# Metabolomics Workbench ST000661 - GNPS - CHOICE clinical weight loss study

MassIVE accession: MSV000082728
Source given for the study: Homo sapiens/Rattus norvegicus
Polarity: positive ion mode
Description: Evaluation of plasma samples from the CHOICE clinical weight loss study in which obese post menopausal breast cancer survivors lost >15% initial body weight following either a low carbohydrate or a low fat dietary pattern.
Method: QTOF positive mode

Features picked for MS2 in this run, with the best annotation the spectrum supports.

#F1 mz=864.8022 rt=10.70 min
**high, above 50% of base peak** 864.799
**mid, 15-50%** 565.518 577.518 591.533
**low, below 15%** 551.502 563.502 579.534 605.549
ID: [M+NH4]+ of TG 51:1, C54H102O6 (rule-based lipid annotation).
Fragment ions: 551.502 = C35H67O4+ | 563.502 = C36H67O4+ | 565.518 = C36H69O4+ | 577.518 = C37H69O4+ | 579.534 = C37H71O4+ | 591.533 = C38H71O4+ | 605.549 = C39H73O4+ | 864.799 = C54H106NO6+ (precursor)

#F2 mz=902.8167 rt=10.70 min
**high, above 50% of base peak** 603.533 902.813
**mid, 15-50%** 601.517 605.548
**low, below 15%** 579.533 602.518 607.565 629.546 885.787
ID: triacylglycerol; TG 54:3; C57H104O6; [M+NH4]+. Only the total of carbons and double bonds is known.
Fragment ions: 579.533 = C37H71O4+ | 601.517 = C39H69O4+ | 603.533 = C39H71O4+ | 605.548 = C39H73O4+ | 607.565 = C39H75O4+ | 885.787 = C57H105O6+ loss of NH3 | 902.813 = C57H108NO6+ (precursor)

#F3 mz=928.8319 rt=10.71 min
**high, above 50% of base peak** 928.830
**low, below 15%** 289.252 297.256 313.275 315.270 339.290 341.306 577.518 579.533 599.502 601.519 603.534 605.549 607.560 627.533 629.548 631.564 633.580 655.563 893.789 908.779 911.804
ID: Level 3: TG 56:4 | C59H106O6 | [M+NH4]+.
Fragment ions: 289.252 = C20H33O+ | 313.275 = C19H37O3+ | 315.270 = C22H35O+ | 339.290 = C21H39O3+ | 341.306 = C21H41O3+ | 577.518 = C37H69O4+ | 579.533 = C37H71O4+ | 599.502 = C39H67O4+ | 601.519 = C39H69O4+ | 603.534 = C39H71O4+ | 605.549 = C39H73O4+ | 627.533 = C41H71O4+ | 629.548 = C41H73O4+ | 631.564 = C41H75O4+ | 633.580 = C41H77O4+ | 655.563 = C43H75O4+ | 911.804 = C59H107O6+ loss of NH3 | 928.830 = C59H110NO6+ (precursor)

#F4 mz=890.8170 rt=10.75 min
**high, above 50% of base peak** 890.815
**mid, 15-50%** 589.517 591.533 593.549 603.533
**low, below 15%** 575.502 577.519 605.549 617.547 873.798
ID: Level 3: TG 53:2 | C56H104O6 | [M+NH4]+.
Fragment ions: 575.502 = C37H67O4+ | 577.519 = C37H69O4+ | 589.517 = C38H69O4+ | 591.533 = C38H71O4+ | 593.549 = C38H73O4+ | 603.533 = C39H71O4+ | 605.549 = C39H73O4+ | 873.798 = C56H105O6+ loss of NH3 | 890.815 = C56H108NO6+ (precursor)

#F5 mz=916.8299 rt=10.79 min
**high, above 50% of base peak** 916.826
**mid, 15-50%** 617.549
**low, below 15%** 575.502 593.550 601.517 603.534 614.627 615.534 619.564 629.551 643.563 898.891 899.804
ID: Level 3: TG 55:3 | C58H106O6 | [M+NH4]+.
Fragment ions: 575.502 = C37H67O4+ | 593.550 = C38H73O4+ | 601.517 = C39H69O4+ | 603.534 = C39H71O4+ | 614.627 = C42H80NO+ | 615.534 = C40H71O4+ | 617.549 = C40H73O4+ | 619.564 = C40H75O4+ | 629.551 = C41H73O4+ | 643.563 = C42H75O4+ | 899.804 = C58H107O6+ loss of NH3 | 916.826 = C58H110NO6+ (precursor)

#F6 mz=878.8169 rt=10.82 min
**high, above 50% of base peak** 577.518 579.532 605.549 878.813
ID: [M+NH4]+ of TG 52:1, C55H104O6 (rule-based lipid annotation).
Fragment ions: 577.518 = C37H69O4+ | 579.532 = C37H71O4+ | 605.549 = C39H73O4+ | 878.813 = C55H108NO6+ (precursor)

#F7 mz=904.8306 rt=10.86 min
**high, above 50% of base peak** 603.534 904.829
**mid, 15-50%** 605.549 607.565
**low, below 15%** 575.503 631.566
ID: [M+NH4]+ of TG 54:2, C57H106O6 (rule-based lipid annotation). Only the total of carbons and double bonds is known.
Fragment ions: 575.503 = C37H67O4+ | 603.534 = C39H71O4+ | 605.549 = C39H73O4+ | 607.565 = C39H75O4+ | 631.566 = C41H75O4+ | 904.829 = C57H110NO6+ (precursor)

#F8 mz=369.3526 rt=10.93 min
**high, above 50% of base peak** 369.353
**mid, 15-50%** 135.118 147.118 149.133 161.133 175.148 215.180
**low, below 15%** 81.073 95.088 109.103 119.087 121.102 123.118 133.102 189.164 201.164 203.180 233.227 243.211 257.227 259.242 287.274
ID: The ion is C27H45+.
Fragment ions: 119.087 = C9H11+ | 121.102 = C9H13+ | 123.118 = C9H15+ | 133.102 = C10H13+ | 135.118 = C10H15+ | 147.118 = C11H15+ | 149.133 = C11H17+ | 161.133 = C12H17+ | 175.148 = C13H19+ | 189.164 = C14H21+ | 201.164 = C15H21+ | 203.180 = C15H23+ | 215.180 = C16H23+ | 233.227 = C17H29+ | 243.211 = C18H27+ | 257.227 = C19H29+ | 259.242 = C19H31+ | 287.274 = C21H35+ loss of C6H10 | 369.353 = C27H45+ (precursor)

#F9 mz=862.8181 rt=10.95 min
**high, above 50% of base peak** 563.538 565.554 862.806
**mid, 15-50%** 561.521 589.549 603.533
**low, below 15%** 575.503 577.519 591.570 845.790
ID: Tentative: TG O-52:2 (C55H104O5, [M+NH4]+). Only the total of carbons and double bonds is known.
Fragment ions: 563.538 = C37H71O3+ | 565.554 = C37H73O3+

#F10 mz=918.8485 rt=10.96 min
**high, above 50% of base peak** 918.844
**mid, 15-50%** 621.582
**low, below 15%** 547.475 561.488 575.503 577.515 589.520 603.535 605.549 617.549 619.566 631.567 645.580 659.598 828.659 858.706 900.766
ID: [M+NH4]+ of TG 55:2, C58H108O6 (rule-based lipid annotation). Sum composition; the individual chains are not resolved.
Fragment ions: 547.475 = C35H63O4+ | 561.488 = C36H65O4+ | 575.503 = C37H67O4+ | 589.520 = C38H69O4+ | 603.535 = C39H71O4+ | 605.549 = C39H73O4+ | 617.549 = C40H73O4+ | 619.566 = C40H75O4+ | 621.582 = C40H77O4+ | 631.567 = C41H75O4+ | 645.580 = C42H77O4+ | 659.598 = C43H79O4+ | 918.844 = C58H112NO6+ (precursor)

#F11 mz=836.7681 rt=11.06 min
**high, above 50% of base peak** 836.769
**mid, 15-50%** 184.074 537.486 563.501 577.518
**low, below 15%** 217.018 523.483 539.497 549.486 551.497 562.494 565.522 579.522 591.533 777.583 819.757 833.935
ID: Level 3: TG 49:1 | C52H98O6 | [M+NH4]+. Only the total of carbons and double bonds is known.
Fragment ions: 537.486 = C34H65O4+ | 549.486 = C35H65O4+ | 562.494 = C36H66O4+• | 563.501 = C36H67O4+ | 565.522 = C36H69O4+ | 577.518 = C37H69O4+ | 591.533 = C38H71O4+ | 836.769 = C52H102NO6+ (precursor)

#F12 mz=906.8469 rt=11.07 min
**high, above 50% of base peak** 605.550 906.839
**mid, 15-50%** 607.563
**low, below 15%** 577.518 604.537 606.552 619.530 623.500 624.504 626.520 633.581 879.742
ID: triacylglycerol; TG 54:1; C57H108O6; [M+NH4]+. Sum composition; the individual chains are not resolved.
Fragment ions: 577.518 = C37H69O4+ | 605.550 = C39H73O4+ | 607.563 = C39H75O4+ | 633.581 = C41H77O4+

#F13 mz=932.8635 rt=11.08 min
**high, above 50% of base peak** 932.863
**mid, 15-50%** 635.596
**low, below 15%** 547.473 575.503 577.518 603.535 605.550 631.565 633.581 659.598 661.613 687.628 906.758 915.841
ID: triacylglycerol; TG 56:2; C59H110O6; [M+NH4]+. Sum composition; the individual chains are not resolved.
Fragment ions: 547.473 = C35H63O4+ | 575.503 = C37H67O4+ | 577.518 = C37H69O4+ | 603.535 = C39H71O4+ | 605.550 = C39H73O4+ | 631.565 = C41H75O4+ | 633.581 = C41H77O4+ | 635.596 = C41H79O4+ | 659.598 = C43H79O4+ | 661.613 = C43H81O4+ | 687.628 = C45H83O4+ | 915.841 = C59H111O6+ loss of NH3 | 932.863 = C59H114NO6+ (precursor)

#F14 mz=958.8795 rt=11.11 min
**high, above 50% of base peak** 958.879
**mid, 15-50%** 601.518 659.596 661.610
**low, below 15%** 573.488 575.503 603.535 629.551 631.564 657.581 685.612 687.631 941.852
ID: Level 3: TG 58:3 | C61H112O6 | [M+NH4]+. Only the total of carbons and double bonds is known.
Fragment ions: 573.488 = C37H65O4+ | 575.503 = C37H67O4+ | 601.518 = C39H69O4+ | 603.535 = C39H71O4+ | 629.551 = C41H73O4+ | 631.564 = C41H75O4+ | 657.581 = C43H77O4+ | 659.596 = C43H79O4+ | 661.610 = C43H81O4+ | 685.612 = C45H81O4+ | 687.631 = C45H83O4+ | 941.852 = C61H113O6+ loss of NH3 | 958.879 = C61H116NO6+ (precursor)

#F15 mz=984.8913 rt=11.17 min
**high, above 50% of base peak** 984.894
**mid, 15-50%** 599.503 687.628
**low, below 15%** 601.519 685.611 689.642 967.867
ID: Lipid: TG 60:4 (C63H114O6, [M+NH4]+).
Fragment ions: 599.503 = C39H67O4+ | 601.519 = C39H69O4+ | 685.611 = C45H81O4+ | 687.628 = C45H83O4+ | 689.642 = C45H85O4+ | 967.867 = C63H115O6+ loss of NH3 | 984.894 = C63H118NO6+ (precursor)

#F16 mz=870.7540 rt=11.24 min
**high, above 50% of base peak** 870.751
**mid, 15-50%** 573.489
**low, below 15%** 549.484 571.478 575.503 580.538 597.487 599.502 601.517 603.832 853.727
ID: triacylglycerol; TG 52:5; C55H96O6; [M+NH4]+.
Fragment ions: 573.489 = C37H65O4+ | 575.503 = C37H67O4+ | 597.487 = C39H65O4+ | 599.502 = C39H67O4+ | 601.517 = C39H69O4+ | 853.727 = C55H97O6+ loss of NH3 | 870.751 = C55H100NO6+ (precursor)

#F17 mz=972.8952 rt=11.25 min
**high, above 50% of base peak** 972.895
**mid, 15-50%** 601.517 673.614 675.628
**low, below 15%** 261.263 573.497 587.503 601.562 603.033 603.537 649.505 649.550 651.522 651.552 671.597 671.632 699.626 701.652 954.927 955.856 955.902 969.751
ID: triacylglycerol; TG 59:3; C62H114O6; [M+NH4]+. Only the total of carbons and double bonds is known.
Fragment ions: 587.503 = C38H67O4+ | 601.517 = C39H69O4+ | 603.537 = C39H71O4+ | 671.597 = C44H79O4+ | 671.632 = C45H83O3+ | 673.614 = C44H81O4+ | 675.628 = C44H83O4+ | 699.626 = C46H83O4+ | 972.895 = C62H118NO6+ (precursor)

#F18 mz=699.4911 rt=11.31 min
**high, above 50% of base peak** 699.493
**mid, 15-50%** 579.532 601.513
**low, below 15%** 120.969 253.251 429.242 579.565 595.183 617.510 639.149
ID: Likely formula C37H73O8P ([M+Na]+, ion C37H73NaO8P+).
Fragment ions: 120.969 = C2H2O4P+ | 253.251 = C17H33O+ | 579.532 = C35H72NaO4+ | 601.513 = C37H70NaO4+ loss of H3PO4 | 617.510 = C37H70NaO5+ loss of H3O3P | 699.493 = C37H73NaO8P+ (precursor)

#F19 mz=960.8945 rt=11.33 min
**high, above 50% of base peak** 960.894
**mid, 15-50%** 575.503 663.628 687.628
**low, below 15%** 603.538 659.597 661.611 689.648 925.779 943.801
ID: Level 3: TG 58:2 | C61H114O6 | [M+NH4]+. Sum composition; the individual chains are not resolved.
Fragment ions: 575.503 = C37H67O4+ | 603.538 = C39H71O4+ | 659.597 = C43H79O4+ | 661.611 = C43H81O4+ | 663.628 = C43H83O4+ | 687.628 = C45H83O4+ | 689.648 = C45H85O4+ | 960.894 = C61H118NO6+ (precursor)

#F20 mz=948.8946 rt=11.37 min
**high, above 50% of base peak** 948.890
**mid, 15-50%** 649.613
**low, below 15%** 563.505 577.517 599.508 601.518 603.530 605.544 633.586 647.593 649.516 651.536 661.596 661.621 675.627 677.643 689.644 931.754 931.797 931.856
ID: Lipid: TG 57:1 (C60H114O6, [M+NH4]+). Sum composition; the individual chains are not resolved.
Fragment ions: 563.505 = C36H67O4+ | 577.517 = C37H69O4+ | 633.586 = C41H77O4+ | 649.613 = C42H81O4+ | 675.627 = C44H83O4+ | 677.643 = C44H85O4+ | 689.644 = C45H85O4+ | 948.890 = C60H118NO6+ (precursor)

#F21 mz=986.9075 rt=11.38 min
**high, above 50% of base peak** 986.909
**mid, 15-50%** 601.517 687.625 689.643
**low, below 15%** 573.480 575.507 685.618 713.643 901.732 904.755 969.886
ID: [M+NH4]+ of TG 60:3, C63H116O6 (rule-based lipid annotation).
Fragment ions: 575.507 = C37H67O4+ | 601.517 = C39H69O4+ | 685.618 = C45H81O4+ | 689.643 = C45H85O4+ | 713.643 = C47H85O4+ | 969.886 = C63H117O6+ loss of NH3 | 986.909 = C63H120NO6+ (precursor)

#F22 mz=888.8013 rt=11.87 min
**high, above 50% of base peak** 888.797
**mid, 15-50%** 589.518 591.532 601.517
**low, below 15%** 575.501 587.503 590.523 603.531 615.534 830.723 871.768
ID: [M+NH4]+ of TG 53:3, C56H102O6 (rule-based lipid annotation).
Fragment ions: 575.501 = C37H67O4+ | 587.503 = C38H67O4+ | 589.518 = C38H69O4+ | 591.532 = C38H71O4+ | 601.517 = C39H69O4+ | 615.534 = C40H71O4+ | 830.723 = C52H96NO6+ loss of C4H10 | 888.797 = C56H106NO6+ (precursor)

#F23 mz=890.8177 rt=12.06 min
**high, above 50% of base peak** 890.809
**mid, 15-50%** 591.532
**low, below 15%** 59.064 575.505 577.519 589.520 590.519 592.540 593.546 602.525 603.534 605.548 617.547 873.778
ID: [M+NH4]+ of TG 53:2, C56H104O6 (rule-based lipid annotation).
Fragment ions: 575.505 = C37H67O4+ | 577.519 = C37H69O4+ | 589.520 = C38H69O4+ | 590.519 = C37H68NO4+ | 591.532 = C38H71O4+ | 603.534 = C39H71O4+ | 605.548 = C39H73O4+ | 617.547 = C40H73O4+ | 890.809 = C56H108NO6+ (precursor)

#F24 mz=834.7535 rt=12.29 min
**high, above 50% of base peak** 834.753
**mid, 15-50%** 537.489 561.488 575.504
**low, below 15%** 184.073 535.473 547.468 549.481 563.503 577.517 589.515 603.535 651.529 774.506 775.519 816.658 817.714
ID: Lipid: TG 49:2 (C52H96O6, [M+NH4]+).
Fragment ions: 535.473 = C34H63O4+ | 537.489 = C34H65O4+ | 561.488 = C36H65O4+ | 563.503 = C36H67O4+ | 575.504 = C37H67O4+ | 577.517 = C37H69O4+ | 603.535 = C39H71O4+ | 834.753 = C52H100NO6+ (precursor)
